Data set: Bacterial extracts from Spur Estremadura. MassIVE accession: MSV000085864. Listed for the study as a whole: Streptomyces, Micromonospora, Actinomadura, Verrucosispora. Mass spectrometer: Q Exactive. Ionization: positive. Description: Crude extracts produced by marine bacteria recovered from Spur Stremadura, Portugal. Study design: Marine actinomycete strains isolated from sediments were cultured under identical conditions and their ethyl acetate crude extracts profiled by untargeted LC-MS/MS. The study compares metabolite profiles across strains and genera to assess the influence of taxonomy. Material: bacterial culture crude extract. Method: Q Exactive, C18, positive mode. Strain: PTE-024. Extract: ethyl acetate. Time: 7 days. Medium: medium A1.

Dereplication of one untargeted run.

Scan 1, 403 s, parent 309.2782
LOW (0-10%): 89.0601	93.0703 [C7H9+]	107.0859 [C8H11+]	111.1170 [C8H15+]	133.1009 [C10H13+]	135.1168 [C10H15+]	137.1327 [C10H17+]	147.1168 [C11H15+]	149.1322 [C11H17+]	151.0968	203.1795	209.1172
MID (10-30%): 83.0860 [C6H11+]	97.1016 [C7H13+]	109.1014 [C8H13+]	121.1013 [C9H13+]	123.1169 [C9H15+]	237.1483
HIGH (30-70%): 81.0704 [C6H9+]	95.0859 [C7H11+]	291.2677 [C20H35O+ (H2O lost)]
TOP (70-100%): 309.2783 [precursor]
ID: The ion is C20H37O2+. (p = 1.00)

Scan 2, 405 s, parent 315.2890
LOW (0-10%): 83.0860 [C6H11+]	97.1016 [C7H13+]	107.0858	121.1013 [C9H13+]	135.1167 [C10H15+]	137.1324	149.1324 [C11H17+]	205.1951	223.2054	297.2784 [C19H37O2+ (H2O lost)]
MID (10-30%): 81.0704 [C6H9+]	95.0859 [C7H11+]	109.1014 [C8H13+]	123.1169 [C9H15+]
TOP (70-100%): 241.2159 [C15H29O2+ (C4H10O lost)]
ID: Likely formula C19H38O3 ([M+H]+, ion C19H39O3+). (p = 0.79)

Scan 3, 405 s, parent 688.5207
LOW (0-10%): 131.0703 [C6H11O3+]	221.1380 [C10H21O5+]	688.5200 [precursor]
MID (10-30%): 87.0446 [C4H7O2+]	177.1120 [C8H17O4+]	503.3058 [C22H47O12+]
TOP (70-100%): 89.0602 [C4H9O2+]	133.0859 [C6H13O3+]
ID: Level 3: related to the [M+NH4]+ ion of Polidocanol, CCCCCCCCCCCCOCCOCCOCCOCCOCCOCCOCCOCCOCCO, with +C4H8O2 (+88.0524 Da). So [M+NH4]+ of C34H70O12. Treat the relationship as a lead only.

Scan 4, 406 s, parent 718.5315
LOW (0-10%): 97.1020	99.1175	131.0706	155.1798	221.1385 [C10H21O5+]	243.2316 [C15H31O2+]	287.2595	701.5013	718.5355 [precursor]
MID (10-30%): 85.1017 [C6H13+]	87.0446 [C4H7O2+]	117.0912 [C6H13O2+]	177.1119 [C8H17O4+]
HIGH (30-70%): 133.0859 [C6H13O3+]
TOP (70-100%): 89.0602 [C4H9O2+]
ID: Likely formula C35H72O13 ([M+NH4]+, ion C35H76NO13+). (p = 0.97).
Structure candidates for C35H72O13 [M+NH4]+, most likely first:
CCCCCCCCCCCOCCOCCOCCOCCOCCOCCOCCOCCOCCOCCOCCOCCO, p=0.48
none of these, p=0.52

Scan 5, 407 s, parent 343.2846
LOW (0-10%): 83.0860 [C6H11+]	97.1016 [C7H13+]	107.0855 [C8H11+]	121.1013 [C9H13+]	135.1167 [C10H15+]	137.1324 [C10H17+]	149.1324 [C11H17+]	177.1637 [C13H21+]	261.2574 [C19H33+ (CH6O4 lost)]	279.2676 [C19H35O+ (CH2O2 + H2O lost)]	289.2527 [C20H33O+ (3 H2O lost)]	299.2577 [C18H35O3+ (C2H4O lost)]
MID (10-30%): 81.0704 [C6H9+]	85.0653 [C5H9O+]	95.0859 [C7H11+]	105.0338 [C7H5O+]	109.1014 [C8H13+]	123.1169 [C9H15+]	298.2738	325.2732 [C20H37O3+ (H2O lost)]
HIGH (30-70%): 163.0751
TOP (70-100%): 307.2628 [C20H35O2+ (2 H2O lost)]
ID: Likely formula C20H38O4 ([M+H]+, ion C20H39O4+). (p = 0.84)

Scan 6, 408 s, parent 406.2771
LOW (0-10%): 83.0860 [C6H11+]	93.0704 [C7H9+]	105.0706 [C8H9+]	123.1169 [C9H15+]	135.1169 [C10H15+]	157.0134 [C6H5O5+]	161.1326 [C12H17+]	167.0554 [C5H11O6+]	299.2721
MID (10-30%): 81.0704 [C6H9+]	95.0859 [C7H11+]	97.1017 [C7H13+]	109.1016 [C8H13+]	174.0552 [C10H8NO2+]	223.0638	225.0430	299.0616	317.2847	335.2949
HIGH (30-70%): 259.1539 [C13H23O5+]
TOP (70-100%): 129.0183 [C5H5O4+]	185.0807 [C9H13O4+]
ID: The ion is C20H40NO7+. (p = 1.00)

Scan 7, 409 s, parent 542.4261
LOW (0-10%): 87.0446 [C4H7O2+]	97.1016 [C7H13+]	99.1172 [C7H15+]	117.0912 [C6H13O2+]	155.1796 [C11H23+]	221.1382 [C10H21O5+]	243.2317 [C15H31O2+]	287.2575	371.2271 [C16H35O9+]
MID (10-30%): 85.1017 [C6H13+]	177.1120 [C8H17O4+]	525.4000 [C27H57O9+ (NH3 lost)]
HIGH (30-70%): 133.0859 [C6H13O3+]
TOP (70-100%): 89.0602 [C4H9O2+]
ID: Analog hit: Polidocanol | CCCCCCCCCCCCOCCOCCOCCOCCOCCOCCOCCOCCOCCO | [M+NH4]+ | delta -58.0419 | -C3H6O. Ion C27H60NO9+, neutral C27H56O9. The formula is firmer than the structure.

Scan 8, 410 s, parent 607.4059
MID (10-30%): 83.0860 [C6H11+]	97.1015 [C7H13+]	111.0915 [C6H11N2+]	121.0761 [C7H9N2+]	123.0918 [C7H11N2+]	193.0607 [C9H9N2O3+]	202.0821 [C7H12N3O4+]	280.0926 [C12H14N3O5+]	336.3257 [C22H42NO+]	415.3683 [C27H47N2O+]	459.3575 [C28H47N2O3+]
HIGH (30-70%): 96.0448 [C5H6NO+]	149.0554 [C4H9N2O4+]	167.0814 [C8H11N2O2+]	220.0926 [C7H14N3O5+]	252.0976 [C11H14N3O4+]	293.2835 [C20H37O+]	297.1189 [C12H17N4O5+]	364.3206 [C23H42NO2+]	388.3206 [C25H42NO2+]	607.4061 [precursor]
TOP (70-100%): 149.0704 [C8H9N2O+]
ID: The ion is C32H55N4O7+. (p = 1.00)

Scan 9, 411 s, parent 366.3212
LOW (0-10%): 81.0704	83.0861 [C6H11+]	95.0860	97.1016 [C7H13+]	99.1172	107.0706 [C4H11O3+]	151.0965 [C6H15O4+]	243.2311	349.3438
MID (10-30%): 85.1017 [C6H13+]	177.1120
HIGH (30-70%): 133.0859	195.1226 [C8H19O5+]	349.2948 [C19H41O5+ (NH3 lost)]
TOP (70-100%): 89.0602
ID: Likely formula C19H40O5 ([M+NH4]+, ion C19H44NO5+). Likely class: Organooxygen compounds. (p = 0.97).
Structure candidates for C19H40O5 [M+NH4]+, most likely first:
2-[2-[2-(2-undecoxyethoxy)ethoxy]ethoxy]ethanol, CCCCCCCCCCCOCCOCCOCCOCCO, p=0.50
2-[2-[2-[2-(9-methyldecoxy)ethoxy]ethoxy]ethoxy]ethanol, CC(C)CCCCCCCCOCCOCCOCCOCCO, p=0.04
none of these, p=0.46

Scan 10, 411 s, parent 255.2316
LOW (0-10%): 79.0547 [C6H7+]	85.0653 [C5H9O+]	87.0809 [C5H11O+]	99.0808 [C6H11O+]	111.1172 [C8H15+]	113.0964 [C7H13O+]	219.2105 [C16H27+ (2 H2O lost)]	237.2211 [C16H29O+ (H2O lost)]
MID (10-30%): 83.0861 [C6H11+]	93.0703 [C7H9+]	97.1016 [C7H13+]	107.0858 [C8H11+]	121.1013 [C9H13+]	123.1170 [C9H15+]	135.1168 [C10H15+]	137.1325 [C10H17+]	149.1324	163.1479
HIGH (30-70%): 81.0704 [C6H9+]	95.0859 [C7H11+]	109.1014 [C8H13+]
TOP (70-100%): 255.2316 [precursor]
ID: The ion is C16H31O2+. (p = 1.00)

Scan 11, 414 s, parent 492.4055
LOW (0-10%): 87.0448 [C4H7O2+]	89.0604	105.0701	117.0910 [C6H13O2+]	141.1639 [C10H21+]	167.0337 [C8H7O4+]	307.1917 [C18H27O4+]
MID (10-30%): 99.1172 [C7H15+]
TOP (70-100%): 85.1017 [C6H13+]	149.0233 [C8H5O3+]
ID: Likely formula C30H50O4 ([M+NH4]+, ion C30H54NO4+). (p = 0.92).
Structure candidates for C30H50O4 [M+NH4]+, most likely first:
Diundecyl phthalate, CCCCCCCCCCCOC(=O)c1ccccc1C(=O)OCCCCCCCCCCC, p=0.04
bis(9-methyldecyl) benzene-1,4-dicarboxylate, CC(C)CCCCCCCCOC(=O)c1ccc(C(=O)OCCCCCCCCC(C)C)cc1, p=0.03
CCCCCCCCCCCCOC(=O)c1ccc(C(=O)OCCCCCCCCCC)cc1 (in silico), p=0.03
none of these, p=0.90

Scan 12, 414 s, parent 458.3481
LOW (0-10%): 81.0705 [C6H9+]	83.0860	93.0702 [C7H9+]	105.0703 [C8H9+]	111.0441 [C6H7O2+]	147.0804 [C10H11O+]	177.1118	193.0496	247.2048 [C17H27O+]	440.3488
MID (10-30%): 85.1017 [C6H13+]	165.0910 [C10H13O2+]	197.1171 [C11H17O3+]	209.1168 [C12H17O3+]	291.2314	422.3409	441.3193 [C25H45O6+ (NH3 lost)]
HIGH (30-70%): 89.0602	121.0649 [C8H9O+]	133.0859	315.1795 [C16H27O6+]
TOP (70-100%): 84.0813
ID: The ion is C25H48NO6+. (p = 1.00)

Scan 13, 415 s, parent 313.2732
MID (10-30%): 107.0858 [C8H11+]	119.0857 [C9H11+]	121.1013 [C9H13+]	135.1168 [C10H15+]	137.1323 [C10H17+]	161.1320 [C12H17+]	165.1271 [C11H17O+]	277.2523 [C19H33O+ (2 H2O lost)]
HIGH (30-70%): 81.0704 [C6H9+]	83.0860 [C6H11+]	85.0653 [C5H9O+]	97.1015 [C7H13+]	111.1171 [C8H15+]	123.1169 [C9H15+]	133.1011 [C10H13+]	147.1167 [C11H15+]	203.1792	221.1900	239.2002 [C15H27O2+ (C4H10O lost)]
TOP (70-100%): 95.0859 [C7H11+]	109.1015 [C8H13+]	295.2628 [C19H35O2+ (H2O lost)]
ID: The ion is C19H37O3+. (p = 1.00)

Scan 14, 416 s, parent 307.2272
LOW (0-10%): 81.0704 [C6H9+]	93.0705 [C7H9+]	97.0653 [C6H9O+]	105.0702 [C8H9+]	107.0860 [C8H11+]	109.1016 [C8H13+]	119.0857 [C9H11+]	121.1013 [C9H13+]	131.0857 [C10H11+]	133.1015 [C10H13+]	145.1013 [C11H13+]	147.1167 [C11H15+]	163.1115 [C11H15O+]	173.1325 [C13H17+]	191.1426 [C13H19O+]	229.0009
MID (10-30%): 95.0860 [C7H11+]	165.1273 [C11H17O+]	251.1639 [C15H23O3+ (C4H8 lost)]	289.2160 [C19H29O2+ (H2O lost)]
HIGH (30-70%): 109.0651 [C7H9O+]
TOP (70-100%): 307.2267 [precursor]
ID: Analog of FA 18:3; mass difference +27.9949, +CO. Ion C19H31O3+, neutral C19H30O3. The formula is firmer than the structure.

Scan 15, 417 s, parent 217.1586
LOW (0-10%): 95.0859	105.0701	117.0700 [C9H9+]	128.0621	131.0855 [C10H11+ (C5H10O lost)]	133.0648	157.1010
MID (10-30%): 91.0547 [C7H7+]	143.0854 [C11H11+ (C4H10O lost)]	147.0803 [C10H11O+ (C5H10 lost)]	217.1585 [precursor]
TOP (70-100%): 129.0699 [C10H9+ (C5H12O lost)]
ID: The ion is C15H21O+. (p = 1.00)

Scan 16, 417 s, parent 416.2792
LOW (0-10%): 105.0701	107.0858 [C8H11+]	119.0856 [C9H11+]	121.1013 [C9H13+]	133.1011 [C10H13+]	168.0653 [C8H10NO3+]	196.0968 [C10H14NO3+]	209.1044	222.1123 [C12H16NO3+]	236.1280 [C13H18NO3+]	250.1434 [C14H20NO3+]	304.1905 [C18H26NO3+]	416.2793 [precursor]
MID (10-30%): 161.1324 [C12H17+]	183.0889	208.0967 [C11H14NO3+]	224.1279 [C12H18NO3+]	332.2216 [C20H30NO3+ (C5H8O lost)]
HIGH (30-70%): 85.0653	95.0860	182.0811 [C9H12NO3+]
TOP (70-100%): 398.2687 [C25H36NO3+ (H2O lost)]
ID: Level 3: C25H37NO4 | [M+H]+ | Piericidin-A1-CD or isomer | CC=C(C)C(O)C(C)C=C(C)C=CCC(C)=CCc1[nH]c(OC)c(OC)c(=O)c1C

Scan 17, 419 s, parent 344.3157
LOW (0-10%): 81.0704 [C6H9+]	83.0861 [C6H11+]	85.0652	97.1016 [C7H13+]	111.1171 [C8H15+]	123.1170 [C9H15+]	135.1169 [C10H15+]	137.1322 [C10H17+]	217.1950	235.2055	253.2160	267.2681	270.2504	291.2680 [C20H35O+ (2 H2O + NH3 lost)]	326.3052 [C20H40NO2+ (H2O lost)]
MID (10-30%): 95.0860 [C7H11+]	109.1015 [C8H13+]	283.2627 [C18H35O2+ (C2H7NO lost)]	344.3157 [precursor]
HIGH (30-70%): 88.0762 [C4H10NO+]	309.2784 [C20H37O2+ (H2O + NH3 lost)]
TOP (70-100%): 106.0866 [C4H12NO2+]
ID: The ion is C20H42NO3+. (p = 1.00).
Structure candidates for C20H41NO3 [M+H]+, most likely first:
N,N-bis(2-hydroxyethyl)hexadecanamide, CCCCCCCCCCCCCCCC(=O)N(CCO)CCO, p=0.24
none of these, p=0.76

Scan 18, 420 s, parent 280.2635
MID (10-30%): 93.0703 [C7H9+]	107.0858 [C8H11+]	114.0915 [C6H12NO+]	119.0857 [C9H11+]	135.1168 [C10H15+]	147.1167 [C11H15+]	149.1324 [C11H17+]	161.1323	163.1481 [C12H19+]	165.1636 [C12H21+]	175.1481
HIGH (30-70%): 83.0860 [C6H11+]	97.1015 [C7H13+]	121.1013 [C9H13+]	123.1169 [C9H15+]	133.1012 [C10H13+]	280.2632 [precursor]
TOP (70-100%): 81.0704 [C6H9+]	95.0859 [C7H11+]	109.1014 [C8H13+]	245.2261 [C18H29+ (H2O + NH3 lost)]	263.2366 [C18H31O+ (NH3 lost)]
ID: The ion is C18H34NO+. Likely class: Fatty Acyls. (p = 0.99)

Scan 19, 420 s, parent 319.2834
LOW (0-10%): 81.0705	95.0860	107.0705 [C4H11O3+]	109.1012	123.1167
MID (10-30%): 85.1017 [C6H13+]	133.0860	151.0964 [C6H15O4+]
TOP (70-100%): 89.0602
ID: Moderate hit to Triethylene Glycol Monododecyl Ether, CCCCCCCCCCCCOCCOCCOCCO; C18H38O4 as [M+H]+. The formula is firmer than the structure. Chain isomers are possible.

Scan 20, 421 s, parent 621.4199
MID (10-30%): 83.0861 [C6H11+]	97.1014 [C7H13+]	121.0760 [C7H9N2+]	123.0919 [C7H11N2+]	193.0611 [C9H9N2O3+]	202.0819 [C7H12N3O4+]	280.0928 [C12H14N3O5+]	435.3955 [C27H51N2O2+]	473.3748 [C29H49N2O3+]	603.4119
HIGH (30-70%): 96.0448 [C5H6NO+]	100.0760	149.0558 [C4H9N2O4+]	167.0812 [C8H11N2O2+]	220.0924 [C7H14N3O5+]	252.0972 [C11H14N3O4+]	378.3360 [C24H44NO2+]	402.3361 [C26H44NO2+]
TOP (70-100%): 149.0709 [C8H9N2O+]	297.1189 [C12H17N4O5+]	307.2991 [C21H39O+]	621.4244 [precursor]
ID: Neutral formula C33H56N4O7 ([M+H]+); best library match Rakicidin B, SMILES C=C1C=CC(=O)N(C)CC(=O)NC(C(O)C(N)=O)C(=O)OC(C(C)CCCCCCCCCCCCC(C)C)C(C)C(=O)N1. The spectrum does not separate it from CC1=NC(=O)C(C)C(C(C)CCCCCCCCCCCCC(C)C)OC(=O)C(C(O)C(N)=O)NC(=O)CN(C)C(=O)C=C1.

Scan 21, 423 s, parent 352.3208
LOW (0-10%): 79.0547 [C6H7+]	93.0702 [C7H9+]	107.0857 [C8H11+]	127.1119 [C8H15O+]	135.1168 [C10H15+]	141.1271 [C9H17O+]	147.1167 [C11H15+]	149.1325 [C11H17+]	151.1482 [C11H19+]	161.1324 [C12H17+]	299.2729 [C22H35+ (2 H2O + NH3 lost)]
MID (10-30%): 83.0861 [C6H11+]	97.1015 [C7H13+]	121.1013 [C9H13+]	123.1170 [C9H15+]	137.1324 [C10H17+]	317.2836 [C22H37O+ (H2O + NH3 lost)]	352.3212 [precursor]
HIGH (30-70%): 81.0704 [C6H9+]	95.0859 [C7H11+]	109.1014 [C8H13+]
TOP (70-100%): 335.2941 [C22H39O2+ (NH3 lost)]
ID: The ion is C22H42NO2+. (p = 1.00)

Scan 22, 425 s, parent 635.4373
MID (10-30%): 83.0861 [C6H11+]	97.1016 [C7H13+]	121.0760 [C7H9N2+]	123.0917 [C7H11N2+]	202.0820 [C7H12N3O4+]	262.0818 [C12H12N3O4+]	280.0923 [C12H14N3O5+]	364.3565 [C24H46NO+]	416.3522 [C27H46NO2+]	443.4001 [C29H51N2O+]	487.3886 [C30H51N2O3+]	617.4277 [C34H57N4O6+ (H2O lost)]
HIGH (30-70%): 96.0448 [C5H6NO+]	149.0562 [C4H9N2O4+]	167.0814 [C8H11N2O2+]	220.0925 [C7H14N3O5+]	252.0977 [C11H14N3O4+]	297.1190 [C12H17N4O5+]	321.3147 [C22H41O+]	392.3521 [C25H46NO2+]	635.4379 [precursor]
TOP (70-100%): 149.0713 [C8H9N2O+]
ID: The ion is C34H59N4O7+. (p = 0.99)

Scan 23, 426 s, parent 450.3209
LOW (0-10%): 81.0706 [C6H9+]	83.0861 [C6H11+]	85.1017 [C6H13+]	95.0860 [C7H11+]	105.0703 [C8H9+]	107.0861	113.1325	123.1167	141.1273 [C9H17O+]	167.0340 [C8H7O4+]	171.0806 [C12H11O+]	173.1326 [C13H17+]	392.3124	405.3158
MID (10-30%): 80.9484	99.0808 [C6H11O+]	113.0965 [C7H13O+]	115.0755 [C6H11O2+]	187.1328 [C10H19O3+]
HIGH (30-70%): 109.1014 [C8H13+]
TOP (70-100%): 127.1118 [C8H15O+]	149.0233 [C8H5O3+]
ID: The ion is C26H44NO5+. (p = 0.99)

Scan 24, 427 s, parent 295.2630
MID (10-30%): 119.0859 [C9H11+]
HIGH (30-70%): 83.0497 [C5H7O+]	93.0704 [C7H9+]	107.0859 [C8H11+]	111.1172 [C8H15+]	121.1014 [C9H13+]	123.1171 [C9H15+]	133.1012 [C10H13+]	147.1166 [C11H15+]	151.1117 [C10H15O+]	161.1324 [C12H17+]	165.1270 [C11H17O+]	203.1794	221.1894 [C15H25O+ (C4H10O lost)]	239.2003 [C15H27O2+ (C4H8 lost)]	245.2261 [C18H29+ (CH6O2 lost)]	295.2629 [precursor]
TOP (70-100%): 81.0704 [C6H9+]	83.0861 [C6H11+]	95.0860 [C7H11+]	97.1016 [C7H13+]	109.1014 [C8H13+]
ID: The ion is C19H35O2+. (p = 1.00)

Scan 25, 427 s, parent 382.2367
LOW (0-10%): 95.0861 [C7H11+]	105.0702 [C8H9+]	107.0858 [C8H11+]	119.0858 [C9H11+]	131.0857 [C10H11+]	133.1010 [C10H13+]	140.0704 [C7H10NO2+]	159.1168 [C12H15+]	169.1008 [C13H13+]	173.1322 [C13H17+]	178.0693	183.1168 [C14H15+]	194.0812 [C10H12NO3+]	225.1635 [C17H21+]	251.1794 [C19H23+]	364.2268 [C24H30NO2+ (H2O lost)]
MID (10-30%): 145.1011 [C11H13+]	166.0499 [C8H8NO3+]	177.0657	243.1740 [C17H23O+]
HIGH (30-70%): 201.1636 [C15H21+]
TOP (70-100%): 382.2368 [precursor]
ID: Ion formula probably C24H32NO3+. (p = 0.80)
